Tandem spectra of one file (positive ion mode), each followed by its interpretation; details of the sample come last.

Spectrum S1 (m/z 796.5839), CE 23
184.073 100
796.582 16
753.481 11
Ion formula C45H83NO8P+; adduct and structure open. Likely class: Glycerophospholipids. RT 7.5 min.
Peaks:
  796.582 precursor
  184.073 C5H15NO4P+

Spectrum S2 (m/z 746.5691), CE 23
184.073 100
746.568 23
Ion C41H81NO8P+, likely [M+H]+ of C41H80NO8P; structure open. Likely class: Glycerophospholipids. RT 7.2 min.
Peaks:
  746.568 precursor
  184.073 C5H15NO4P+

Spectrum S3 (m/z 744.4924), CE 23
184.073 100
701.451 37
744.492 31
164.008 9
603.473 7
Ion formula C41H72NNaO7P+; adduct and structure open. Likely class: Glycerophospholipids. RT 7.1 min.
Peaks:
  744.492 precursor
  701.451 C39H67NaO7P+
  164.008 C2H8NNaO4P+

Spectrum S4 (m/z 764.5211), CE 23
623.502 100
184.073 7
Ion formula C43H75NO8P+; adduct and structure open. RT 7.1 min.
Peaks:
  623.502 C41H67O4+
  184.073 C5H15NO4P+

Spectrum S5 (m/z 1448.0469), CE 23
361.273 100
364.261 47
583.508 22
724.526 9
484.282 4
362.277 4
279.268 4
[2M+H]+ of PE O-36:5, C41H74NO7P. Another ion of the same compound would help confirm this. RT 7.4 min.
Peaks:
  484.282 C25H43NO6P+
  364.261 C18H39NO4P+
  361.273 C23H37O3+
  279.268 C19H35O+

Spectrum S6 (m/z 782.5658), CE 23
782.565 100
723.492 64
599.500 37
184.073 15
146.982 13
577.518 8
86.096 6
Ion formula C42H82NNaO8P+; adduct and structure open. Likely class: Glycerophospholipids. RT 7.6 min.
Peaks:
  782.565 precursor
  723.492 C39H73NaO8P+
  599.500 C37H68NaO4+
  146.982 C2H5NaO4P+
  86.096 C5H12N+

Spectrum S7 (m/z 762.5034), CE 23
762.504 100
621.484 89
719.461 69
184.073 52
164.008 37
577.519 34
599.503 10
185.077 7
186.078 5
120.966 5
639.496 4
Ion formula C41H74NNaO8P+; adduct and structure open. Likely class: Glycerophospholipids. Another ion of the same compound would help confirm this. RT 7.1 min.
Peaks:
  762.504 precursor
  719.461 C39H69NaO8P+
  621.484 C39H66NaO4+
  599.503 C39H67O4+
  577.519 C37H69O4+
  164.008 C2H8NNaO4P+

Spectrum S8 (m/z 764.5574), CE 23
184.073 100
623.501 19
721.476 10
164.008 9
ether phosphatidylcholine; PC O-36:6; C44H78NO7P; [M+H]+. RT 7.2 min.
Peaks:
  623.501 C34H72O7P+
  184.073 C5H15NO4P+

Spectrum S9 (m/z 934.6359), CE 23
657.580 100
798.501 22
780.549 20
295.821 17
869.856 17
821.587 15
Precursor ion composition C49H93NO13P+; no structure assigned. RT 7.4 min.
Peaks:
  657.580 C43H77O4+

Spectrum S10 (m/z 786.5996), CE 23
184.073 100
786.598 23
Ion formula C44H85NO8P+; adduct and structure open. RT 7.5 min.
Peaks:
  786.598 precursor
  184.073 C5H15NO4P+

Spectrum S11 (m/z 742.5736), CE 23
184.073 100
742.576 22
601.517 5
Ion C42H81NO7P+, likely [M+H]+ of C42H80NO7P; structure open. Likely class: Glycerophospholipids. RT 7.5 min.
Peaks:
  742.576 precursor
  601.517 C39H69O4+
  184.073 C5H15NO4P+

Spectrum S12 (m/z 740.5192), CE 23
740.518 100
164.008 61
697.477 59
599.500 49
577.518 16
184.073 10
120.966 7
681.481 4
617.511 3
Ion formula C39H76NNaO8P+; adduct and structure open. Likely class: Glycerophospholipids. Another ion of the same compound would help confirm this. RT 7.4 min.
Peaks:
  740.518 precursor
  697.477 C37H71NaO8P+
  681.481 C37H71NaO7P+
  617.511 C37H70NaO5+
  599.500 C37H68NaO4+
  577.518 C37H69O4+
  164.008 C2H8NNaO4P+

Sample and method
Organism or sample type: Homo sapiens
Instrument: Thermo Orbitrap Exploris 240
Material: cultured fibroblast cells
Strain: HFF-hTERT fibroblasts
Time: 72 hours post infection
Treatment: mock infection
Sample: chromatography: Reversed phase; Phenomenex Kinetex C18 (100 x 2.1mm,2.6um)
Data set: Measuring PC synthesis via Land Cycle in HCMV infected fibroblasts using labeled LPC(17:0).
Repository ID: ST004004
